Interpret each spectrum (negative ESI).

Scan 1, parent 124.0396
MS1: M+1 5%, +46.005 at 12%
m/z=66.0101 int=58
m/z=66.9892 int=4
m/z=67.0180 int=100 ann=C4H3O-
m/z=68.0132 int=28 ann=C3H2NO-
m/z=69.0335 int=11 ann=C4H5O-
m/z=79.9565 int=4
m/z=82.0052 int=5
m/z=82.0290 int=8 ann=C4H4NO-
m/z=95.0128 int=60 ann=C5H3O2-
m/z=96.0447 int=14 ann=C5H6NO-
m/z=106.1210 int=3
m/z=124.0397 int=32 ann=precursor
Interpretation: The ion is C6H6NO2-. Estimated probability 0.99. tR 1.0 min. Energy setting: 57.

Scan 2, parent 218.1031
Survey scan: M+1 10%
m/z=71.0130 int=12 ann=C3H3O2-
m/z=71.0492 int=18 ann=C4H7O- (piece *C(C)(C)CO)
m/z=88.0395 int=100 ann=C3H6NO2-
m/z=99.0445 int=6 ann=C5H7O2-
m/z=116.0708 int=3 ann=C5H10NO2-
m/z=146.0816 int=47 ann=C6H12NO3- (piece *NC(=O)C(O)C(C)(C)CO)
m/z=218.1031 int=55 ann=precursor
Interpretation: [M-H]- of pantothenic acid (C9H17NO5); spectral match. CC(C)(CO)C(O)C(=O)NCCC(=O)O. tR 1.0 min. Energy setting: 57.

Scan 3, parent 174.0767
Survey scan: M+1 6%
m/z=58.0289 int=76 ann=C2H4NO-
m/z=72.0446 int=17 ann=C3H6NO-
m/z=86.0611 int=8 ann=C4H8NO-
m/z=88.0395 int=8 ann=C3H6NO2-
m/z=94.0289 int=100 ann=C5H4NO-
m/z=105.9988 int=7
m/z=112.0757 int=8 ann=C6H10NO-
m/z=128.0705 int=38 ann=C6H10NO2-
m/z=130.0865 int=10 ann=C6H12NO2-
m/z=156.0654 int=42 ann=C7H10NO3-
m/z=174.0772 int=33 ann=precursor
Interpretation: The ion is C7H12NO4-. Estimated probability 0.94. tR 1.2 min. Energy setting: 57.

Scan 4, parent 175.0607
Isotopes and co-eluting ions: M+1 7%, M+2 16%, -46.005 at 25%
m/z=59.0127 int=47 ann=C2H3O2-
m/z=71.0494 int=26 ann=C4H7O-
m/z=73.0283 int=16 ann=C3H5O2-
m/z=108.1317 int=15
m/z=111.0058 int=20
m/z=113.0598 int=29 ann=C6H9O2-
m/z=115.0392 int=100 ann=C5H7O3-
m/z=133.0500 int=70 ann=C5H9O4-
m/z=175.0607 int=45 ann=precursor
Interpretation: The ion is C7H11O5-. Estimated probability 1.00. tR 1.3 min. Energy setting: 57.

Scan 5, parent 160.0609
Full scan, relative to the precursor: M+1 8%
m/z=98.0239 int=100 ann=C4H4NO2-
m/z=114.0550 int=22 ann=C5H8NO2-
m/z=116.9272 int=7
m/z=135.1694 int=5
m/z=142.0503 int=44 ann=C6H8NO3-
Interpretation: Tentative composition C6H10NO4-. Estimated probability 0.90. tR 1.4 min. Energy setting: 57.

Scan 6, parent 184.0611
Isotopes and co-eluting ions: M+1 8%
m/z=67.0526 int=8
m/z=82.9061 int=11
m/z=96.0447 int=33 ann=C5H6NO-
m/z=98.0599 int=14 ann=C5H8NO-
m/z=140.0713 int=99 ann=C7H10NO2-
m/z=184.0610 int=100 ann=precursor
Interpretation: Likely formula C8H11NO4 ([M-H]-, ion C8H10NO4-). Estimated probability 0.92. tR 1.5 min. Energy setting: 57.
Ranked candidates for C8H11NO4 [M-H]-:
  Eglumegad, NC1(C(=O)O)CCC2C(C(=O)O)C21: 28%
  1-(2-oxopropanoyl)pyrrolidine-2-carboxylic acid, CC(=O)C(=O)N1CCCC1C(=O)O: 4%
  other: 68%

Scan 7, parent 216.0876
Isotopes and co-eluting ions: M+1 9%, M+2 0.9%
m/z=72.0081 int=37 ann=C2H2NO2-
m/z=98.0240 int=9 ann=C4H4NO2-
m/z=100.0396 int=3
m/z=144.0294 int=100 ann=C5H6NO4-
m/z=216.0872 int=7 ann=precursor
Interpretation: Likely formula C9H15NO5 ([M-H]-, ion C9H14NO5-). Estimated probability 0.99. tR 1.6 min. Energy setting: 57.

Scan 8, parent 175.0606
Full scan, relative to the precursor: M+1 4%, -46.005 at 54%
m/z=59.0127 int=15 ann=C2H3O2-
m/z=71.0493 int=12 ann=C4H7O-
m/z=73.9907 int=11
m/z=97.9296 int=9
m/z=98.8857 int=10
m/z=103.9191 int=19
m/z=113.0597 int=37 ann=C6H9O2-
m/z=115.0393 int=100 ann=C5H7O3-
m/z=124.0083 int=11
m/z=144.9591 int=18
m/z=175.0599 int=25 ann=precursor
Interpretation: The ion is C7H11O5-. Estimated probability 0.99. tR 1.7 min. Energy setting: 57.

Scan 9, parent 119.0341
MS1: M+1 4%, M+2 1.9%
m/z=59.0129 int=100 ann=C2H3O2-
m/z=73.0285 int=11 ann=C3H5O2-
m/z=84.0100 int=4
m/z=98.8528 int=3
m/z=119.0342 int=12 ann=precursor
Interpretation: The ion is C4H7O4-. Estimated probability 0.94. tR 1.7 min. Energy setting: 57.

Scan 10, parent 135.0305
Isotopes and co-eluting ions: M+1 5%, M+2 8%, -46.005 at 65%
m/z=65.0136 int=17 ann=C3HN2-
m/z=66.0086 int=5
m/z=92.0245 int=100 ann=C4H2N3-
m/z=133.0149 int=3
m/z=135.0305 int=81 ann=precursor
Interpretation: The ion is C5H3N4O-. Estimated probability 1.00. tR 1.7 min. Energy setting: 57.

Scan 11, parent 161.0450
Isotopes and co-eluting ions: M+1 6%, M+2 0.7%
m/z=57.0336 int=94 ann=C3H5O-
m/z=59.0129 int=22 ann=C2H3O2-
m/z=99.0443 int=100 ann=C5H7O2-
m/z=101.0236 int=35 ann=C4H5O3-
m/z=161.0450 int=32 ann=precursor
Interpretation: The ion is C6H9O5-. Likely class: Fatty Acyls. Estimated probability 1.00. tR 1.9 min. Energy setting: 57.

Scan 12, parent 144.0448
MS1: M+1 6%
m/z=65.9974 int=3 ann=C3NO-
m/z=102.0337 int=2 ann=C7H4N-
m/z=109.9321 int=1
m/z=116.0500 int=2 ann=C8H6N-
m/z=116.9700 int=1
m/z=144.0448 int=100 ann=precursor
Interpretation: Likely formula C9H7NO ([M-H]-, ion C9H6NO-). Estimated probability 0.98. tR 2.1 min. Energy setting: 57.
Ranked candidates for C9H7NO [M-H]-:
  Isoquinolone, O=c1[nH]ccc2ccccc12: 30%
  2H-cyclohepta[c]pyrrol-4-one, O=c1ccccc2c[nH]cc12: 12%
  2-Hydroxyquinoline, O=c1ccc2ccccc2[nH]1: 7%
  other: 51%

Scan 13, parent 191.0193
m/z=59.0127 int=16
m/z=77.8908 int=15
m/z=85.0285 int=55 ann=C4H5O2-
m/z=87.0078 int=53 ann=C3H3O3-
m/z=87.9243 int=20
m/z=101.0239 int=13
m/z=102.9480 int=44
m/z=111.0080 int=100 ann=C5H3O3-
m/z=129.0186 int=18 ann=C5H5O4-
m/z=146.9377 int=22
m/z=191.0190 int=41 ann=precursor
Interpretation: Tentative: Citric acid (C6H8O7, [M-H]-), O=C(O)CC(O)(CC(=O)O)C(=O)O, or a close isomer. tR 2.3 min. Energy setting: 57.

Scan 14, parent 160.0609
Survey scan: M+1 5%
m/z=70.0289 int=11 ann=C3H4NO-
m/z=72.0444 int=5 ann=C3H6NO-
m/z=74.0238 int=100 ann=C2H4NO2- glycinate
m/z=98.0238 int=32 ann=C4H4NO2-
m/z=98.0601 int=6
m/z=116.0345 int=29 ann=C4H6NO3-
m/z=116.9278 int=3
m/z=160.0610 int=8 ann=precursor
Interpretation: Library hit: CC(=O)NC(C(=O)O)C(C)O; C6H11NO4; [M-H]-. tR 2.4 min. Energy setting: 57.

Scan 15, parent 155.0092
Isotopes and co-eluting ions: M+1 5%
m/z=111.0192 int=100 ann=C4H3N2O2-
m/z=111.0421 int=2
Interpretation: Likely formula C5H4N2O4 ([M-H]-, ion C5H3N2O4-). Estimated probability 0.97. tR 2.5 min. Energy setting: 57.
Ranked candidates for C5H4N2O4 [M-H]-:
  Orotic acid, O=C(O)c1cc(O)nc(O)n1: 32%
  1H-pyrazole-3,5-dicarboxylic acid, O=C(O)c1cc(C(=O)O)[nH]n1: 5%
  other: 63%

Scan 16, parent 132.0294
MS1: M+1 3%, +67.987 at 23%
m/z=70.0288 int=37 ann=C3H4NO-
m/z=72.9920 int=24 ann=C2HO3-
m/z=114.0191 int=100 ann=C4H4NO3-
m/z=132.0294 int=17 ann=precursor
Interpretation: Likely formula C4H7NO4 ([M-H]-, ion C4H6NO4-). Estimated probability 0.98. tR 2.6 min. Energy setting: 57.
Ranked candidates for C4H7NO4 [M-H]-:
  4-amino-2-hydroxy-4-oxobutanoic acid, NC(=O)CC(O)C(=O)O: 12%
  3-amino-2-hydroxy-4-oxobutanoic acid, NC(C=O)C(O)C(=O)O (in silico): 9%
  4,4-dihydroxy-2-iminobutanoic acid, N=C(CC(O)O)C(=O)O: 5%
  other: 74%

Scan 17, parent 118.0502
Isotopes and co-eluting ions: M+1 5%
m/z=72.0082 int=58 ann=C2H2NO2-
m/z=74.0238 int=100 ann=C2H4NO2- glycinate
m/z=100.9249 int=25
m/z=118.0503 int=22 ann=precursor
Interpretation: threonine, CC(O)C(N)C(=O)O; C4H9NO3, [M-H]-. No standard was run. Estimated probability 0.93. tR 2.7 min. Energy setting: 57.
Ranked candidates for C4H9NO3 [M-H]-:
  threonine, CC(O)C(N)C(=O)O: 93%
  other: 7%

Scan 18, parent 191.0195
m/z=59.0130 int=14 ann=C2H3O2- acetate or sugar cross-ring ion
m/z=67.0178 int=4 ann=C4H3O-
m/z=71.0130 int=9 ann=C3H3O2-
m/z=73.0284 int=4 ann=C3H5O2-
m/z=81.0338 int=4
m/z=83.0491 int=4
m/z=85.0286 int=100 ann=C4H5O2-
m/z=87.0079 int=22 ann=C3H3O3-
m/z=93.0336 int=37
m/z=102.9477 int=3
m/z=109.0284 int=10
m/z=111.0077 int=9 ann=C5H3O3-
m/z=111.0443 int=8
m/z=127.0393 int=18
m/z=171.0291 int=5
m/z=173.0450 int=8
m/z=191.0158 int=4
m/z=191.0228 int=8
Interpretation: Citric acid, O=C(O)CC(O)(CC(=O)O)C(=O)O; C6H8O7, [M-H]-. No standard was run. Likely class: Carboxylic acids and derivatives. Estimated probability 0.92. tR 2.7 min. Energy setting: 57.
Ranked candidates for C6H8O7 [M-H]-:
  Citric acid, O=C(O)CC(O)(CC(=O)O)C(=O)O: 92%
  other: 8%

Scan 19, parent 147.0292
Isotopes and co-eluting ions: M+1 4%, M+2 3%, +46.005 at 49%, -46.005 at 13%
m/z=57.0334 int=18 ann=C3H5O-
m/z=61.9682 int=20
m/z=85.0285 int=56 ann=C4H5O2-
m/z=87.0078 int=100 ann=C3H3O3-
m/z=87.9244 int=24
m/z=102.9475 int=30
m/z=129.0186 int=22 ann=C5H5O4-
m/z=147.0290 int=67 ann=precursor
Interpretation: The ion is C5H7O5-. Estimated probability 1.00. tR 2.8 min. Energy setting: 57.

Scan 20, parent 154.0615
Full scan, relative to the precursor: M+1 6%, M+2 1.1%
m/z=66.0338 int=4 ann=C4H4N-
m/z=67.0292 int=9 ann=C3H3N2-
m/z=72.0082 int=8 ann=C2H2NO2-
m/z=74.0234 int=1 ann=C2H4NO2- glycinate
m/z=80.0371 int=10
m/z=81.0448 int=11 ann=C4H5N2- (piece *Cc1cnc[nH]1)
m/z=93.0449 int=62 ann=C5H5N2-
m/z=108.0559 int=7 ann=C5H6N3-
m/z=109.0395 int=3 ann=C5H5N2O-
m/z=110.0715 int=17 ann=C5H8N3-
m/z=118.0400 int=2 ann=C6H4N3-
m/z=136.0507 int=6 ann=C6H6N3O-
m/z=137.0349 int=34 ann=C6H5N2O2-
m/z=154.0615 int=100 ann=precursor
Interpretation: Level 2: histidine | C6H9N3O2 | [M-H]- | NC(Cc1cnc[nH]1)C(=O)O. tR 2.9 min. Energy setting: 57.

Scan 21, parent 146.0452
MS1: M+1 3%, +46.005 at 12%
m/z=102.0551 int=100 ann=C4H8NO2-
m/z=128.0343 int=29 ann=C5H6NO3-
m/z=136.9504 int=12
m/z=146.0447 int=34 ann=precursor
Interpretation: Likely formula C5H9NO4 ([M-H]-, ion C5H8NO4-). Estimated probability 0.97. tR 3.0 min. Energy setting: 57.
Ranked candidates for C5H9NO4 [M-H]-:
  glutamic acid, NC(CCC(=O)O)C(=O)O: 38%
  threo-beta-Methylaspartic acid, CC(C(=O)O)C(N)C(=O)O: 11%
  other: 51%

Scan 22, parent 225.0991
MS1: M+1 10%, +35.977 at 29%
m/z=80.0373 int=15
m/z=81.0449 int=22 ann=C4H5N2-
m/z=88.0396 int=13 ann=C3H6NO2-
m/z=93.0451 int=9 ann=C5H5N2-
m/z=110.0715 int=100 ann=C5H8N3-
m/z=127.0505 int=10 ann=C5H7N2O2-
m/z=154.0614 int=74 ann=C6H8N3O2-
m/z=181.1084 int=9 ann=C8H13N4O-
m/z=225.0993 int=99 ann=precursor
Interpretation: Likely formula C9H14N4O3 ([M-H]-, ion C9H13N4O3-). Estimated probability 0.97. tR 3.0 min. Energy setting: 57.
Ranked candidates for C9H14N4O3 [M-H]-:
  Alanylhistidine, CC(N)C(=O)NC(Cc1cnc[nH]1)C(=O)O: 42%
  Carnosine, NCCC(=O)NC(Cc1cnc[nH]1)C(=O)O: 34%
  other: 24%

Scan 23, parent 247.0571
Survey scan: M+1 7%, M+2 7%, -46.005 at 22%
m/z=76.0346 int=18
m/z=88.0393 int=20 ann=C3H6NO2-
m/z=113.0345 int=100 ann=C4H5N2O2-
m/z=132.0298 int=43 ann=C4H6NO4-
m/z=165.0963 int=18
m/z=169.8533 int=20
m/z=229.0466 int=44 ann=C8H9N2O6-
Interpretation: The ion is C8H11N2O7-. Likely class: Carboxylic acids and derivatives. Estimated probability 1.00. tR 3.0 min. Energy setting: 57.

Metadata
Instrument: Thermo Q Exactive HF hybrid Orbitrap
This injection: medium: Brain Heart Infusion; material: bacterial growth medium; run type: medium control; chromatography: HILIC; ACQUITY UPLC BEH Amide (150 x 2.1mm,1.7um)
Dataset: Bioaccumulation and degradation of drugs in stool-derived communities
